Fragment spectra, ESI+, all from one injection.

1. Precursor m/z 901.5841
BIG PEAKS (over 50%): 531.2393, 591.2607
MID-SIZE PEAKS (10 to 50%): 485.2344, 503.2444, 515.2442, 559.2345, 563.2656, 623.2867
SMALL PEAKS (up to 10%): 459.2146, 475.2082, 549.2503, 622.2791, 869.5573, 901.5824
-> Assigned ions: 591.2607 C35H35N4O5+, 531.2393 C33H31N4O3+. Ion C56H77N4O6+, likely [M+H]+ of C56H76N4O6; structure open. Likely class: Tetrapyrroles and derivatives. Estimated probability 0.94. Retention time: 13.0 min.

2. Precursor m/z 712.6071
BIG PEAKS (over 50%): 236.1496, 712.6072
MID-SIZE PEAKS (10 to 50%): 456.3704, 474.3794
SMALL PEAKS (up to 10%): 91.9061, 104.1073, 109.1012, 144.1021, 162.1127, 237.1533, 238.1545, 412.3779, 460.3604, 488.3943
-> Main product ions: 474.3794 C26H52NO6+, 456.3704 C26H50NO5+, 236.1496 C10H22NO5+, 144.1021 C7H14NO2+. Lipid: DGTS 32:0 (C42H81NO7, [M+H]+). Retention time: 13.1 min.

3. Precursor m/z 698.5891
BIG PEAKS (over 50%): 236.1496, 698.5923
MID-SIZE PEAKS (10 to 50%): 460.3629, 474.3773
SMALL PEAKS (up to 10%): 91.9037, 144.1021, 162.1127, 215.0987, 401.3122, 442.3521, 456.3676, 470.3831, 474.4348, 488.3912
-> Fragments: 474.3773 C26H52NO6+, 460.3629 C25H50NO6+, 456.3676 C26H50NO5+, 442.3521 C25H48NO5+, 236.1496 C10H22NO5+, 144.1021 C7H14NO2+. Ion formula probably C41H80NO7+. Retention time: 13.0 min.

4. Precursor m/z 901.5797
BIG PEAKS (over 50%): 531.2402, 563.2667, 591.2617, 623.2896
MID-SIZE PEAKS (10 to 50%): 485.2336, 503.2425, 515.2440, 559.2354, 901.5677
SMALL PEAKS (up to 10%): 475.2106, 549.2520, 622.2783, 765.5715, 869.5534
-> Fragments: 623.2896 C36H39N4O6+, 591.2617 C35H35N4O5+, 563.2667 C34H35N4O4+, 531.2402 C33H31N4O3+. Ion C56H77N4O6+, likely [M+H]+ of C56H76N4O6; structure open. Likely class: Tetrapyrroles and derivatives. Estimated probability 0.94. Retention time: 13.4 min.

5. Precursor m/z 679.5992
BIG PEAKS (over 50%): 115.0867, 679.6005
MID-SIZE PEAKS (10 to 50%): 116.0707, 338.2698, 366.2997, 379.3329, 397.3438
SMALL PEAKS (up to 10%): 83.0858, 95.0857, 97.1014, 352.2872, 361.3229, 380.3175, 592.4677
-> Main product ions: 379.3329 C23H43N2O2+, 116.0707 C5H10NO2+, 115.0867 C5H11N2O+. Ion C41H79N2O5+, likely [M+H]+ of C41H78N2O5; structure open. Likely class: Carboxylic acids and derivatives. Estimated probability 0.95. Retention time: 13.2 min.
Ranked candidates for C41H78N2O5 [M+H]+: CCCCCCCCC=CCCCCCCCC(=O)OC(CCCCCCCCCCCCCCC)CC(=O)NC(CCCN)C(=O)O (in silico): 10%; CCCCCCCCC=CCCCCCCCC(=O)OC(CCCCCCCCC)CCCCCCCC(=O)NC(CCCN)C(=O)O: 10%; other: 80%

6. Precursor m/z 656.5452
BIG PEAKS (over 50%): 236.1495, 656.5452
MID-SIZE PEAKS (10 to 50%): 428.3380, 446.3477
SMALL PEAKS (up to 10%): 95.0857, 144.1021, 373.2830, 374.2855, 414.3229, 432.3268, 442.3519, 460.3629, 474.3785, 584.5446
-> Fragments: 446.3477 C24H48NO6+, 428.3380 C24H46NO5+, 236.1495 C10H22NO5+. Lipid: DGTS 28:0 (C38H73NO7, [M+H]+). Retention time: 13.0 min.

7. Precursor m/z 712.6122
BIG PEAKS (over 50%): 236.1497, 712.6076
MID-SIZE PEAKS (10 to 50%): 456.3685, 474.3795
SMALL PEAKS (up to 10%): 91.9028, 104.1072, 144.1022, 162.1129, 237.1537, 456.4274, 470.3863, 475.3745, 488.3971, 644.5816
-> [M+H]+ of DGTS 32:0, C42H81NO7 (rule-based lipid annotation). Retention time: 13.0 min.

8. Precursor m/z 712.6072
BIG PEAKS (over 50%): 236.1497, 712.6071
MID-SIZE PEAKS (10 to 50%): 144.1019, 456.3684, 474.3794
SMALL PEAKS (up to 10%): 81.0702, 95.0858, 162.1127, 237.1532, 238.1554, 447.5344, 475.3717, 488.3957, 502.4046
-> Fragments are those of a DGTS or DGTA betaine lipid. Mass fits DGTS 32:0, C42H81NO7, as [M+H]+. Retention time: 13.2 min.

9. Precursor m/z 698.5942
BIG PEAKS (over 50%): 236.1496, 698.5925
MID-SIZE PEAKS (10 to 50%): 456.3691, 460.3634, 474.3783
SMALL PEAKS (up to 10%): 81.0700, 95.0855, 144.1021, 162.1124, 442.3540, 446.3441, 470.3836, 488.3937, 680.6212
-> Fragments: 474.3783 C26H52NO6+, 460.3634 C25H50NO6+, 236.1496 C10H22NO5+. [M+H]+ of DGTS 31:0, C41H79NO7 (rule-based lipid annotation). Retention time: 13.1 min.

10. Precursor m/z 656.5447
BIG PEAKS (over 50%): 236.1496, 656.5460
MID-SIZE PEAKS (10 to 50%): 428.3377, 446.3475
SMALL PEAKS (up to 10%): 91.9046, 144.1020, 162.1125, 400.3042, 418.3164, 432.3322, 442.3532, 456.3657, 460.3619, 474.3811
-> DGTS or DGTA betaine lipid; DGTS 28:0; C38H73NO7; [M+H]+. Retention time: 13.3 min.

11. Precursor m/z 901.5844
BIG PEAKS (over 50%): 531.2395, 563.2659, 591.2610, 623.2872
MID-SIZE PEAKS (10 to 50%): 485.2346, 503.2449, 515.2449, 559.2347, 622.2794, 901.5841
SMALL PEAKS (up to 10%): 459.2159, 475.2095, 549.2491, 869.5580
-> Ion C56H77N4O6+, likely [M+H]+ of C56H76N4O6; structure open. Likely class: Tetrapyrroles and derivatives. Estimated probability 0.94. Retention time: 13.2 min.

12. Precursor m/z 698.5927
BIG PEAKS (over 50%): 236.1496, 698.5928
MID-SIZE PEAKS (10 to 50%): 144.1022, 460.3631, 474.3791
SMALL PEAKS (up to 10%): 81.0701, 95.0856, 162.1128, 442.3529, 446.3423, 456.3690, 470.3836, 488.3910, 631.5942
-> DGTS or DGTA betaine lipid; DGTS 31:0; C41H79NO7; [M+H]+. Only the total of carbons and double bonds is known. Retention time: 13.3 min.

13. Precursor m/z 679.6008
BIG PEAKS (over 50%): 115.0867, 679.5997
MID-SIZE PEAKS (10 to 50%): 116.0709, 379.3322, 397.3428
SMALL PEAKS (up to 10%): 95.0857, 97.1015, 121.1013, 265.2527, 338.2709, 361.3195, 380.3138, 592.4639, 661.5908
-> Ion C41H79N2O5+, likely [M+H]+ of C41H78N2O5; structure open. Likely class: Carboxylic acids and derivatives. Estimated probability 0.96. Retention time: 13.5 min.
Ranked candidates for C41H78N2O5 [M+H]+: CCCCCCCCC=CCCCCCCCC(=O)OC(CCCCCCCCCCCCCCC)CC(=O)NC(CCCN)C(=O)O (in silico): 10%; CCCCCCCCC=CCCCCCCCC(=O)OC(CCCCCCCCC)CCCCCCCC(=O)NC(CCCN)C(=O)O: 10%; other: 80%

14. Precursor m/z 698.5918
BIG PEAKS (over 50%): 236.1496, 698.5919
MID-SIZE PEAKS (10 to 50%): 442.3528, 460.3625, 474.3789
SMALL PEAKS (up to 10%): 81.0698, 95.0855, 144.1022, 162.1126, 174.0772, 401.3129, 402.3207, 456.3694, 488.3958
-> Fragment formulas: 474.3789 C26H52NO6+, 460.3625 C25H50NO6+, 442.3528 C25H48NO5+, 236.1496 C10H22NO5+. DGTS or DGTA betaine lipid; DGTS 31:0; C41H79NO7; [M+H]+. Retention time: 12.9 min.

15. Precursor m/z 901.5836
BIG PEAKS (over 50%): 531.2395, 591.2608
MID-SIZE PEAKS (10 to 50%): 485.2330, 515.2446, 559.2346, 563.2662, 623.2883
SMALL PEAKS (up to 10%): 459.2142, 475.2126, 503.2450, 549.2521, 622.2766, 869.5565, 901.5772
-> Assigned ions: 869.5565 C55H73N4O5+, 623.2883 C36H39N4O6+, 591.2608 C35H35N4O5+, 563.2662 C34H35N4O4+, 559.2346 C34H31N4O4+, 531.2395 C33H31N4O3+. Ion C56H77N4O6+, likely [M+H]+ of C56H76N4O6; structure open. Likely class: Tetrapyrroles and derivatives. Estimated probability 0.94. Retention time: 12.9 min.

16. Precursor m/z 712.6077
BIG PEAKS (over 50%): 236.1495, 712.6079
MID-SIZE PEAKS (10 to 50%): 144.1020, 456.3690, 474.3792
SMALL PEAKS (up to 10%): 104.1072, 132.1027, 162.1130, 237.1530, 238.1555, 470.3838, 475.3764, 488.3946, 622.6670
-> DGTS or DGTA betaine lipid; DGTS 32:0; C42H81NO7; [M+H]+. Only the total of carbons and double bonds is known. Retention time: 13.0 min.

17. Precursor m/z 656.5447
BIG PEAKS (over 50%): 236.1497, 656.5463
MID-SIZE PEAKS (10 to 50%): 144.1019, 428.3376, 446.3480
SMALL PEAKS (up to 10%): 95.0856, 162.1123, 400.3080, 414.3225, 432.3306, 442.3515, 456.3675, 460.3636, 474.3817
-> Level 3: DGTS 28:0 | C38H73NO7 | [M+H]+. Sum composition; the individual chains are not resolved. Retention time: 13.2 min.

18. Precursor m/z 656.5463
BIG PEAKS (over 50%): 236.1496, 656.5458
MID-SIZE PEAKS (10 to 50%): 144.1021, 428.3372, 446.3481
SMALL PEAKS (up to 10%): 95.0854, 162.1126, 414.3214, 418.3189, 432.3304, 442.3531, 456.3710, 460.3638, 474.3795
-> [M+H]+ of DGTS 28:0, C38H73NO7 (rule-based lipid annotation). Retention time: 13.4 min.

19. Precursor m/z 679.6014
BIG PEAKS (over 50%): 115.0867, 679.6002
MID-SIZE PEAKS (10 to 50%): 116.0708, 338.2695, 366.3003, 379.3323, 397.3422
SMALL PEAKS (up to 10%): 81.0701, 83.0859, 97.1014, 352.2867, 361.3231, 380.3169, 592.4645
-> Main product ions: 338.2695 C20H36NO3+, 116.0708 C5H10NO2+, 115.0867 C5H11N2O+. Ion C41H79N2O5+, likely [M+H]+ of C41H78N2O5; structure open. Likely class: Carboxylic acids and derivatives. Estimated probability 0.96. Retention time: 13.1 min.
Ranked candidates for C41H78N2O5 [M+H]+: CCCCCCCCC=CCCCCCCCC(=O)OC(CCCCCCCCCCCCCCC)CC(=O)NC(CCCN)C(=O)O (in silico): 10%; CCCCCCCCC=CCCCCCCCC(=O)OC(CCCCCCCCC)CCCCCCCC(=O)NC(CCCN)C(=O)O: 10%; other: 80%

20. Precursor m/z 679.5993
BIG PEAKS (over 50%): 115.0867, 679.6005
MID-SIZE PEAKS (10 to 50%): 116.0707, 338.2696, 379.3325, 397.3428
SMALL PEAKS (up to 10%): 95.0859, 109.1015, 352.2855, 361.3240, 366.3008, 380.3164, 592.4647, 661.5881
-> Ion C41H79N2O5+, likely [M+H]+ of C41H78N2O5; structure open. Likely class: Carboxylic acids and derivatives. Estimated probability 0.96. Retention time: 13.1 min.
Ranked candidates for C41H78N2O5 [M+H]+: CCCCCCCCC=CCCCCCCCC(=O)OC(CCCCCCCCCCCCCCC)CC(=O)NC(CCCN)C(=O)O (in silico): 10%; CCCCCCCCC=CCCCCCCCC(=O)OC(CCCCCCCCC)CCCCCCCC(=O)NC(CCCN)C(=O)O: 10%; other: 80%

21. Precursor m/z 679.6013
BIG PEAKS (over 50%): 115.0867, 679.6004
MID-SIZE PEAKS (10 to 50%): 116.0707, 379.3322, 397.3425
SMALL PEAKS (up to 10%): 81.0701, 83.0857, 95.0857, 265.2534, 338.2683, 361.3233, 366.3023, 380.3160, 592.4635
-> Ion C41H79N2O5+, likely [M+H]+ of C41H78N2O5; structure open. Likely class: Carboxylic acids and derivatives. Estimated probability 0.97. Retention time: 13.4 min.
Ranked candidates for C41H78N2O5 [M+H]+: CCCCCCCCC=CCCCCCCCC(=O)OC(CCCCCCCCCCCCCCC)CC(=O)NC(CCCN)C(=O)O (in silico): 10%; CCCCCCCCC=CCCCCCCCC(=O)OC(CCCCCCCCC)CCCCCCCC(=O)NC(CCCN)C(=O)O: 10%; other: 80%

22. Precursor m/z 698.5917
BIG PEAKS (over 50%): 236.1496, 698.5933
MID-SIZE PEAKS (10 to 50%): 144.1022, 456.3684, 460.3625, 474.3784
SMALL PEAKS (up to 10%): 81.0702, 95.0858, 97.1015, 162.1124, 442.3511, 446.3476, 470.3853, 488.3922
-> Fragment formulas: 474.3784 C26H52NO6+, 236.1496 C10H22NO5+. Lipid: DGTS 31:0 (C41H79NO7, [M+H]+). Retention time: 13.2 min.

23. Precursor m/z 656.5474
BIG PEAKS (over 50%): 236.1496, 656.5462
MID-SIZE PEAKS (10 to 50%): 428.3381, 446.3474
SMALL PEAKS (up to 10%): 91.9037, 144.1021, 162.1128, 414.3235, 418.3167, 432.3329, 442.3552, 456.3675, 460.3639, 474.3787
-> Assigned ions: 446.3474 C24H48NO6+, 428.3381 C24H46NO5+, 236.1496 C10H22NO5+. Lipid: DGTS 28:0 (C38H73NO7, [M+H]+). Retention time: 13.2 min.

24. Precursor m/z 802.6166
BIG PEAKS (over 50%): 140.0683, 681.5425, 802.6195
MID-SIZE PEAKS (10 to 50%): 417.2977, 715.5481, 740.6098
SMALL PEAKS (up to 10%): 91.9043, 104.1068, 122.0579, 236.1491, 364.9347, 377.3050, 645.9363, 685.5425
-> Unknown. Retention time: 13.2 min.

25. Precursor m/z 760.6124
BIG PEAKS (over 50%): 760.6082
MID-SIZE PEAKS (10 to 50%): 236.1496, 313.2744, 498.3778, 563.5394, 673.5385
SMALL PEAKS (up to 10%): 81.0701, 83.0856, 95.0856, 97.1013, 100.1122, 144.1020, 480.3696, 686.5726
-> Fragments: 313.2744 C19H37O3+, 236.1496 C10H22NO5+. Level 3: DGTS 36:4 | C46H81NO7 | [M+H]+. Retention time: 13.3 min.

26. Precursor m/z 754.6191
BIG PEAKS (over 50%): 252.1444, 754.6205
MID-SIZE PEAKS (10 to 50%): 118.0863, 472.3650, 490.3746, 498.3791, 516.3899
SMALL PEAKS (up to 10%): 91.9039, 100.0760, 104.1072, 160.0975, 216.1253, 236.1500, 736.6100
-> Formula C44H83NO8 ([M+H]+), rings plus double bonds: 4. No structure assigned. Retention time: 13.3 min.

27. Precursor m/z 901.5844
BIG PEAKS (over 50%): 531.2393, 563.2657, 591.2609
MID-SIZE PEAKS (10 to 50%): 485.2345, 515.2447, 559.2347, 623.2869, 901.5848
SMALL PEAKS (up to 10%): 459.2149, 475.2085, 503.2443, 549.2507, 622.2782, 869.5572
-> Ion C56H77N4O6+, likely [M+H]+ of C56H76N4O6; structure open. Likely class: Tetrapyrroles and derivatives. Estimated probability 0.94. Retention time: 13.1 min.

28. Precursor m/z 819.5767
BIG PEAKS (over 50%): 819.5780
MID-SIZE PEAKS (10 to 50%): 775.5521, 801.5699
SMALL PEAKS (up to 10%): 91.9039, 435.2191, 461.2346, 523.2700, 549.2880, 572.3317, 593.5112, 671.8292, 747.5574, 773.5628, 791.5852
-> No confident match or formula. Retention time: 12.9 min.

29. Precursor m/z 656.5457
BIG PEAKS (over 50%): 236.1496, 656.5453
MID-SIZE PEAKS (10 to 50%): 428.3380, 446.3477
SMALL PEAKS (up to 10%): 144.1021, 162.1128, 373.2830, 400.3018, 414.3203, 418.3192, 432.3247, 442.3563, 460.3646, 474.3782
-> Lipid: DGTS 28:0 (C38H73NO7, [M+H]+). Retention time: 13.1 min.

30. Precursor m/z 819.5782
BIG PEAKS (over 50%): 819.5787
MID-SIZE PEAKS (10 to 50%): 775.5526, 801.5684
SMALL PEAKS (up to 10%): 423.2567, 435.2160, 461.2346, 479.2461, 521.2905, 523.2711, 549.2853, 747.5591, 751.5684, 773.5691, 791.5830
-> No confident match or formula. Retention time: 12.8 min.

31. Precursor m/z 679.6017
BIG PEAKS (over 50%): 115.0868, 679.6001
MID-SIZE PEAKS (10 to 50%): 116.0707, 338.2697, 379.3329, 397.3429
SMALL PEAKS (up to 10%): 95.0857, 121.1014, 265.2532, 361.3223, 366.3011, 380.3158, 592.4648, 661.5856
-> Ion C41H79N2O5+, likely [M+H]+ of C41H78N2O5; structure open. Likely class: Carboxylic acids and derivatives. Estimated probability 0.96. Retention time: 13.2 min.
Ranked candidates for C41H78N2O5 [M+H]+: CCCCCCCCC=CCCCCCCCC(=O)OC(CCCCCCCCCCCCCCC)CC(=O)NC(CCCN)C(=O)O (in silico): 10%; CCCCCCCCC=CCCCCCCCC(=O)OC(CCCCCCCCC)CCCCCCCC(=O)NC(CCCN)C(=O)O: 10%; other: 80%

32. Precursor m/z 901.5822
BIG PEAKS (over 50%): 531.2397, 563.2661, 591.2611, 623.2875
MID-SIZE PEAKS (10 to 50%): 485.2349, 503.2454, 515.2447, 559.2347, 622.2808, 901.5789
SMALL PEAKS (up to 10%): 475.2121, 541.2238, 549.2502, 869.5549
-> Ion C56H77N4O6+, likely [M+H]+ of C56H76N4O6; structure open. Likely class: Tetrapyrroles and derivatives. Estimated probability 0.94. Retention time: 13.3 min.

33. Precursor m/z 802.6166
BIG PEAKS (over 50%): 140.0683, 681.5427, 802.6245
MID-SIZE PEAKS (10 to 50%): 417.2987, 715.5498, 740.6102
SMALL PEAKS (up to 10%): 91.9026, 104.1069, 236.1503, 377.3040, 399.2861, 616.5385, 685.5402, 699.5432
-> Unknown. Retention time: 13.3 min.

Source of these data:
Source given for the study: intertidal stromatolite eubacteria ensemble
Mass spectrometer: Q Exactive
Preparation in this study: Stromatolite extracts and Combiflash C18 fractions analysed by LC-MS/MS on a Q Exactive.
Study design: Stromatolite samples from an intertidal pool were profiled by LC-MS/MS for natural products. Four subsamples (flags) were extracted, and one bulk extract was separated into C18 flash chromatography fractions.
Setting: intertidal pool
Material: stromatolite
Flag: 7
Data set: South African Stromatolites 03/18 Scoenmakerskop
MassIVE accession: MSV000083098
